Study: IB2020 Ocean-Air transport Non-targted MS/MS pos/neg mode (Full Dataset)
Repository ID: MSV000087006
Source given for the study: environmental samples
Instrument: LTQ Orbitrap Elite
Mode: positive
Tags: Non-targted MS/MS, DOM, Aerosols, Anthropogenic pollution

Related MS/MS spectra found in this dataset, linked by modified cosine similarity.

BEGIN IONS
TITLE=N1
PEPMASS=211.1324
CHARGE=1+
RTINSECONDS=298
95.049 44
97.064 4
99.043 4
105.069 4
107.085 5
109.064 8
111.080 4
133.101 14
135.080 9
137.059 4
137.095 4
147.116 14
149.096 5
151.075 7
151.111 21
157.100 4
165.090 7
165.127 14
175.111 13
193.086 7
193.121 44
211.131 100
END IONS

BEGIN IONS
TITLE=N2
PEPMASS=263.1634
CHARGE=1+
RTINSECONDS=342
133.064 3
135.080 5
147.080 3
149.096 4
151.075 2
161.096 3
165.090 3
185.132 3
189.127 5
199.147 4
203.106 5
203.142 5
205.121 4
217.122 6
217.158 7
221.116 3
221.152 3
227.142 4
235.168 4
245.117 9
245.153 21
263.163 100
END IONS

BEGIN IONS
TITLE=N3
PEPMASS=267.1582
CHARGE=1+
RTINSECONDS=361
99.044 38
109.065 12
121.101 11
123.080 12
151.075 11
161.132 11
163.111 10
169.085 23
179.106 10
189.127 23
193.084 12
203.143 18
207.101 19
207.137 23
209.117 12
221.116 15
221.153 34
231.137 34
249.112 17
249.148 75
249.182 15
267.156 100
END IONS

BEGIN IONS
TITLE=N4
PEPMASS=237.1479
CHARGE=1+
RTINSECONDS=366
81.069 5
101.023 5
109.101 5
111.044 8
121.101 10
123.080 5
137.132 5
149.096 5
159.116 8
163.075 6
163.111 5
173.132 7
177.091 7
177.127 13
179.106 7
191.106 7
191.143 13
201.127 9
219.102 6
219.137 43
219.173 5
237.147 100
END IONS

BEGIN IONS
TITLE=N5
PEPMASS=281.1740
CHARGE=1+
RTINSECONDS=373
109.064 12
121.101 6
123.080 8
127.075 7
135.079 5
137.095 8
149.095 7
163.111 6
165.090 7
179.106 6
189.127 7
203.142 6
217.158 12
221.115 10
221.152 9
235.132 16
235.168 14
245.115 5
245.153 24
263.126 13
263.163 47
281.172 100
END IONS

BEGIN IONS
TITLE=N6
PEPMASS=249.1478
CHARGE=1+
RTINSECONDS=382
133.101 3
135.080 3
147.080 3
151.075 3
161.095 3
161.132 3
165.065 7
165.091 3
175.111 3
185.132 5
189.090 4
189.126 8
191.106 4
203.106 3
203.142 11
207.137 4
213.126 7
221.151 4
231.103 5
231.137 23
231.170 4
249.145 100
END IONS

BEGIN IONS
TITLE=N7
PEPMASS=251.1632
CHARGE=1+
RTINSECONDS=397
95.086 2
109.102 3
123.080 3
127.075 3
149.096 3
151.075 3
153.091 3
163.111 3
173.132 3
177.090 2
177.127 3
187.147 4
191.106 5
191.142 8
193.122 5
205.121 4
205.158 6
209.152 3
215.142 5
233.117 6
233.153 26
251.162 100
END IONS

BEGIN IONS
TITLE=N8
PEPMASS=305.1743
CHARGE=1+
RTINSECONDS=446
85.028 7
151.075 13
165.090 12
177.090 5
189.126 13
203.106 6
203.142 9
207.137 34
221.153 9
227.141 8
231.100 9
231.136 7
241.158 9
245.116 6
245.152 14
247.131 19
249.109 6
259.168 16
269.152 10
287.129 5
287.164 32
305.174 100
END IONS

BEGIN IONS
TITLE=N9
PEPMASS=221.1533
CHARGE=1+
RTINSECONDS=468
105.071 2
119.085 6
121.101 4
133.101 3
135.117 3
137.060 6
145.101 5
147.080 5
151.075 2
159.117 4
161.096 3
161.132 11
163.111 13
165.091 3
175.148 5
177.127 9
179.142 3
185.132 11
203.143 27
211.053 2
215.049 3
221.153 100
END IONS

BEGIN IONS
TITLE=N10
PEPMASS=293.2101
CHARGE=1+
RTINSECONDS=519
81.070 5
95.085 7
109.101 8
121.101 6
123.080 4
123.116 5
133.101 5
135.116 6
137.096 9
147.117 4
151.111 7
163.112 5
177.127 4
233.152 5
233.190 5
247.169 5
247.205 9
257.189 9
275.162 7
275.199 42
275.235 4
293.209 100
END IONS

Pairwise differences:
N7 = N6 +H2 (2.015)
N8 = N6 +C3H4O (56.027)
N7 = N4 +CH2 (14.015)
N3 = N7 +O (15.995)
N2 = N7 +C (12.000)
N7 = N1 +C3H4 (40.031)
N7 = N9 +CH2O (30.010)
N5 = N7 +CH2O (30.011)
N10 = N7 +C3H6 (42.047)

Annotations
N6: Formula C15H20O3, ion [M+H]+. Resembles Terrecyclic Acid (C=C1C(=O)CC2C3CCC(C(=O)O)C12CC3(C)C) but not peak for peak; possibly an isomer.
N7: Likely formula C15H22O3 ([M+H]+, ion C15H23O3+).
N8: Composition C18H25O4+; not identified further.
N4: Peaks explained: 219.137 C14H19O2+, 201.127 C14H17O+, 191.143 C13H19O+, 177.127 C12H17O+, 159.116 C12H15+, 121.101 C9H13+. Likely formula C14H20O3 ([M+H]+, ion C14H21O3+).
N3: Peaks explained: 249.148 C15H21O3+, 99.044 C5H7O2+. Composition C15H23O4+; not identified further.
N2: Composition C16H23O3+; not identified further.
N1: Likely formula C12H18O3 ([M+H]+, ion C12H19O3+).
N9: Likely formula C14H20O2 ([M+H]+, ion C14H21O2+).
N5: Fragments: 263.163 C16H23O3+, 245.153 C16H21O2+. Composition C16H25O4+; not identified further.
N10: Composition C18H29O3+; not identified further.
